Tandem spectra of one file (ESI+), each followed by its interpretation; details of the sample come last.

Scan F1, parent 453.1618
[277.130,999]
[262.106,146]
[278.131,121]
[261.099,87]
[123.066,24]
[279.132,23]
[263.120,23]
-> C19H25N4O9+; most likely C19H24N4O9 as [M+H]+. No structure assigned. Likely class: Organooxygen compounds. Estimated probability 0.91. It comes off at 57 s.
Peak assignments: 277.130 C13H17N4O3+

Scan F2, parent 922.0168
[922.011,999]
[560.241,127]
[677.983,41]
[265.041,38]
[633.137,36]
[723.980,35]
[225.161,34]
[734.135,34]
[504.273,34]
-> No confident match or formula. It comes off at 230 s.

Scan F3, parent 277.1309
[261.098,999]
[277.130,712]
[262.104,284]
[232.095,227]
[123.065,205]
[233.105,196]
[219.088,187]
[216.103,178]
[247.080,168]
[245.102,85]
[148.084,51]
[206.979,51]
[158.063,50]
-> 3-Desmethyltrimethoprim, C13H16N4O3, [M+H]+, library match (level 2). SMILES COc1cc(Cc2cnc(N)nc2N)cc(O)c1OC The isomer 4-Desmethyltrimethoprim (COc1cc(Cc2cnc(N)nc2N)cc(OC)c1O) fits about as well. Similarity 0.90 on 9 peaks. Possibly an in-source product of F1. It comes off at 60 s.
Peak assignments: 219.088 C10H11N4O2+ (loss of C3H6O) | 233.105 C11H13N4O2+ (loss of C2H4O) | 245.102 C12H13N4O2+ (loss of CH4O) | 261.098 C12H13N4O3+ (loss of CH4) | 277.130 precursor

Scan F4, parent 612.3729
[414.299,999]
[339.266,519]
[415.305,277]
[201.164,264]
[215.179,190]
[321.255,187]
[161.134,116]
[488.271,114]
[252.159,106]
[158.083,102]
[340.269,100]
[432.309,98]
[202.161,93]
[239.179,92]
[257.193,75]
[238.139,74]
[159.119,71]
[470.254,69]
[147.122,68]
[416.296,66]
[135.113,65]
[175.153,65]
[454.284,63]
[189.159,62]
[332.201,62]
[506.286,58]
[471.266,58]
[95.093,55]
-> C32H54NO10+; most likely C32H53NO10 as [M+H]+. No structure assigned. Likely class: Steroids and steroid derivatives. Estimated probability 0.91. It comes off at 275 s.
Ranked candidates for C32H53NO10 [M+H]+: CC(CCC(=O)NCC(=O)O)C1CCC2C3C(O)CC4CC(OC5OC(CO)C(O)C(O)C5O)CCC4(C)C3CCC12C (in silico) 0.11 | CC(CCC(=O)NCC(=O)O)C1CCC2C3CCC4CC(OC5OC(CO)C(O)C(O)C5O)CCC4(C)C3CC(O)C12C 0.06 | none of these 0.83
Peak assignments: 158.083 C7H12NO3+ | 159.119 C12H15+ | 161.134 C12H17+ | 201.164 C15H21+ | 202.161 C14H20N+ | 215.179 C16H23+ | 239.179 C18H23+ | 252.159 C14H22NO3+ | 257.193 C18H25O+ | 332.201 C23H26NO+ | 415.305 C23H43O6+ | 416.296 C29H38NO+ | 454.284 C24H40NO7+

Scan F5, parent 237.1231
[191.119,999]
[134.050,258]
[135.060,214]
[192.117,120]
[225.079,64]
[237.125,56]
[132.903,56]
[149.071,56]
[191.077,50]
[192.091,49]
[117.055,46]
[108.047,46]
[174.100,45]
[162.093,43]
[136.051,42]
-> C12H17N2O3+; most likely C12H16N2O3 as [M+H]+. No structure assigned. Likely class: Carboxylic acids and derivatives. Estimated probability 0.91. It comes off at 180 s.
Ranked candidates for C12H16N2O3 [M+H]+: 4-methyl-2-(pyridine-3-carbonylamino)pentanoic acid, CC(C)CC(NC(=O)c1cccnc1)C(=O)O 0.25 | 3-methyl-2-(pyridine-3-carbonylamino)pentanoic acid, CCC(C)C(NC(=O)c1cccnc1)C(=O)O (in silico) 0.05 | none of these 0.70
Peak assignments: 117.055 C5H9O3+ | 149.071 C8H9N2O+ (loss of C4H8O2) | 162.093 C10H12NO+ (loss of C2H5NO2) | 191.119 C11H15N2O+ (loss of CH2O2) | 237.125 precursor

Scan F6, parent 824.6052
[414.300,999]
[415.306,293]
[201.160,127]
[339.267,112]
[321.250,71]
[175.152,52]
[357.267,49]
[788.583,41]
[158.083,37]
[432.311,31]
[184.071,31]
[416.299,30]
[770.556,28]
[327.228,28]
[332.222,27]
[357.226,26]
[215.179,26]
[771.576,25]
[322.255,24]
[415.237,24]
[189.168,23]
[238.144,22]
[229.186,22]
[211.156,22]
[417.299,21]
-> C50H82NO8+; most likely C50H81NO8 as [M+H]+. No structure assigned. Likely class: Steroids and steroid derivatives. Estimated probability 0.89. It comes off at 459 s.
Ranked candidates for C50H81NO8 [M+H]+: CC(CCC(=O)OC1CCC2(C)C(C1)CC(O)C1C2CCC2(C)C(C(C)CCC(=O)NCC(=O)O)CCC12)C1CCC2C3C(O)CC4CC(O)CCC4(C)C3CCC12C (in silico) 0.18 | CC(CCC(=O)OC1CCC2(C)C(C1)CC(O)C1C2CCC2(C)C(C(C)CCC(=O)NCC(=O)O)CCC12)C1CCC2C3CC(O)C4CC(O)CCC4(C)C3CCC12C (in silico) 0.07 | none of these 0.75
Peak assignments: 339.267 C24H35O+ | 357.267 C20H37O5+ | 414.300 C26H40NO3+ | 788.583 C50H78NO6+ (loss of 2 H2O)

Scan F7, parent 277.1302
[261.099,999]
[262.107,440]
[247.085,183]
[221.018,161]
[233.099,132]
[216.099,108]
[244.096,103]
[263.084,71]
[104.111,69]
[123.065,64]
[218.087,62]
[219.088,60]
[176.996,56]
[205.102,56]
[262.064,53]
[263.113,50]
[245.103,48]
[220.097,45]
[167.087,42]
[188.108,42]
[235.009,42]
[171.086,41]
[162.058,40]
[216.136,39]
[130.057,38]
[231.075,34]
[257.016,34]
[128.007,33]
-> C13H16N4O3, [M+H]+: 3-Desmethyltrimethoprim or an isomer (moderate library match). COc1cc(Cc2cnc(N)nc2N)cc(O)c1OC The spectrum does not separate it from 4-Desmethyltrimethoprim (COc1cc(Cc2cnc(N)nc2N)cc(OC)c1O). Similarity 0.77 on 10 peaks. It comes off at 18 s.
Peak assignments: 188.108 C12H14NO+ (loss of CH3N3O2) | 219.088 C10H11N4O2+ (loss of C3H6O) | 245.103 C12H13N4O2+ (loss of CH4O) | 247.085 C11H11N4O3+ (loss of C2H6) | 261.099 C12H13N4O3+ (loss of CH4)

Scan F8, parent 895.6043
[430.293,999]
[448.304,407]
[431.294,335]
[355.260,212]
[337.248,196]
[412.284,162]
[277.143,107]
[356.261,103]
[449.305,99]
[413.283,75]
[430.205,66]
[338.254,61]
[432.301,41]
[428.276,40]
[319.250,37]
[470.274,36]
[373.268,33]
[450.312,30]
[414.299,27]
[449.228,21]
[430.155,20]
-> Ion formula C52H83N2O10+; adduct and structure open. Likely class: Steroids and steroid derivatives. Estimated probability 0.93. It comes off at 286 s.
Peak assignments: 277.143 C16H21O4+ | 338.254 C16H36NO6+ | 355.260 C19H35N2O4+

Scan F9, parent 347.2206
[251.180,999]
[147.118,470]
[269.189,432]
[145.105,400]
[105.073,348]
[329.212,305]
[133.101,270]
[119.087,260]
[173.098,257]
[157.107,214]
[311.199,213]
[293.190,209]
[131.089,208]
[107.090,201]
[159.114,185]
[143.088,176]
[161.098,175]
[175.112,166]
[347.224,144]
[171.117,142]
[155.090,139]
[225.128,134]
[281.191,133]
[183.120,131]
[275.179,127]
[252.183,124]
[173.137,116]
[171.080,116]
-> Ion formula C21H31O4+; adduct and structure open. Likely class: Steroids and steroid derivatives. Estimated probability 1.00. It comes off at 246 s.
Ranked candidates for C21H30O4 [M+H]+: CC(=O)C1(O)CCC2C3C(=O)C=C4CC(O)CCC4(C)C3CCC21C 0.05 | CC(=O)C1CCC2C3=CC(=O)C4CC(O)C(O)CC4(C)C3CCC12C 0.05 | none of these 0.90
Peak assignments: 119.087 C9H11+ | 133.101 C10H13+ | 147.118 C11H15+ | 171.080 C12H11O+ | 171.117 C13H15+ | 173.098 C12H13O+ | 175.112 C12H15O+ | 251.180 C19H23+ (loss of C2H8O4) | 269.189 C19H25O+ (loss of C2H6O3) | 275.179 C21H23+ (loss of H8O4) | 281.191 C20H25O+ (loss of CH6O3) | 293.190 C21H25O+ (loss of 3 H2O) | 329.212 C21H29O3+ (loss of H2O) | 347.224 precursor

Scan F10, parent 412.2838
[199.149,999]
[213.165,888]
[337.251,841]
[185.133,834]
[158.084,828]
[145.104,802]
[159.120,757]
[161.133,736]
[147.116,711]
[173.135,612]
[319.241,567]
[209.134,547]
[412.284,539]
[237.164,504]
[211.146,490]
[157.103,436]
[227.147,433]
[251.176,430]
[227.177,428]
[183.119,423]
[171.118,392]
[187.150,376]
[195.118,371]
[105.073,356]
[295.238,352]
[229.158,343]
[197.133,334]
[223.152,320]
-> Ion formula C26H38NO3+; adduct and structure open. Possibly formed in the source. Estimated probability 0.92. It comes off at 243 s.
Peak assignments: 147.116 C11H15+ | 157.103 C12H13+ | 161.133 C12H17+ | 171.118 C13H15+ | 173.135 C13H17+ | 183.119 C14H15+ | 185.133 C14H17+ | 187.150 C14H19+ | 195.118 C15H15+ | 197.133 C15H17+ | 199.149 C15H19+ | 209.134 C16H17+ | 213.165 C16H21+ | 229.158 C16H21O+ | 237.164 C18H21+ | 319.241 C24H31+ (loss of C2H7NO3) | 412.284 precursor

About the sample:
Source given for the study: animalia
Mass spectrometer: maXis
Preparation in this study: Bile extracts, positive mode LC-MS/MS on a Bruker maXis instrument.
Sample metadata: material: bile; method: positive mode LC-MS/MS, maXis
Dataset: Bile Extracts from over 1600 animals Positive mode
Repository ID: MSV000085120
